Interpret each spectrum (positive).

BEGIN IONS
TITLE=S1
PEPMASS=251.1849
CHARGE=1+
56.9652 4
57.0340 5 C3H5O+
59.0496 100 C3H7O+
67.0546 3
81.0700 2
84.0808 2
84.9598 3
109.1011 9 C8H13+
117.0910 12 C6H13O2+
136.0757 11
150.1276 2
178.0864 4
199.0458 5
201.0072 2
208.0511 12
210.9851 3
217.0567 17
226.0620 3
228.9950 2
232.1410 3
232.9285 3
234.1495 2
END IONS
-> C12H27O5+; most likely C12H26O5 as [M+H]+. No structure assigned. Class: Organooxygen compounds. Retention time: 175 s.
Candidates for C12H26O5 [M+H]+, with the chance of each: Tetrapropylene glycol, CC(O)COC(C)COC(C)COC(C)CO (48%) | CC(O)COC(C)COCC(C)OCC(C)O (4%) | 1-[2-[2-(2-hydroxypropoxy)propoxy]propoxy]propan-2-ol, CC(O)COCC(C)OCC(C)OCC(C)O (4%) | not listed (44%)

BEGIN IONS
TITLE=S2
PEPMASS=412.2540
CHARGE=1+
57.0340 2
73.0287 2
87.0441 5 C4H7O2+
89.0597 19 C4H9O2+
95.0491 4 C6H7O+
113.0596 100 C6H9O2+
114.0632 2
133.0859 10
139.0753 4 C8H11O2+
157.0861 4 C8H13O3+
177.1121 2
332.1399 10
333.1431 2
352.8719 1
356.1430 9
370.8815 3
377.2181 2
END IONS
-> C18H38NO9+; most likely C18H34O9 as [M+NH4]+. No structure assigned. Retention time: 187 s.
Candidates for C18H34O9 [M+NH4]+, with the chance of each: C=C(C)C(=O)OCCOCCOCCOCCOCCOCCOCCO (24%) | C#COCCOCCOCCOCCOCCOCCOCCOCCO (5%) | not listed (71%)

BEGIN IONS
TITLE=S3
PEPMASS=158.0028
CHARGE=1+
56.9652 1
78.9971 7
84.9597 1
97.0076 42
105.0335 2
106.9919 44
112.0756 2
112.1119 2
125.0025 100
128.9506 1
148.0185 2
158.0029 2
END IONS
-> No annotation. Retention time: 200 s.

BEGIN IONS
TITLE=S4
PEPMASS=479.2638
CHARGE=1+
71.0494 33 C4H7O+
89.0597 15 C4H9O2+
99.0440 100 C5H7O2+
113.0596 12 C6H9O2+
119.0855 13 C9H11+
133.1010 12
147.1167 14 C11H15+
159.1169 12 C12H15+
171.1168 11 C13H15+
183.1167 16 C14H15+
187.1116 12 C13H15O+
187.1480 16 C14H19+
205.1222 20 C13H17O2+
207.1381 15 C13H19O2+
225.1275 14 C16H17O+
229.1586 19 C16H21O+
247.1691 88 C16H23O2+
379.2279 16 C25H31O3+
407.2218 38 C26H31O4+
425.2322 36 C26H33O5+
461.2527 20 C26H37O7+
479.2633 13 precursor
END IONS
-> The ion is C26H39O8+. Retention time: 238 s.

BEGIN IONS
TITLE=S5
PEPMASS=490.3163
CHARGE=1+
56.0499 24 C3H6N+
73.0286 1
74.0603 36 C3H8NO+
89.0597 2
102.0549 100 C4H8NO2+
103.0582 2
307.2410 2
325.2522 4
335.2363 1
353.2477 4
371.2581 5 C24H35O3+
389.2683 2
447.3468 1
490.3170 4 precursor
END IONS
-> Tentative composition C28H44NO6+. Retention time: 246 s.

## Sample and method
Source: Homo sapiens
MS platform: Q Exactive
Study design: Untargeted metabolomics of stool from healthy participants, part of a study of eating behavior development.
Method: C18 RP-UHPLC, Q Exactive, positive mode
Extract: ethanol-water (9:1)
Material: stool
Clinical group: healthy
Study: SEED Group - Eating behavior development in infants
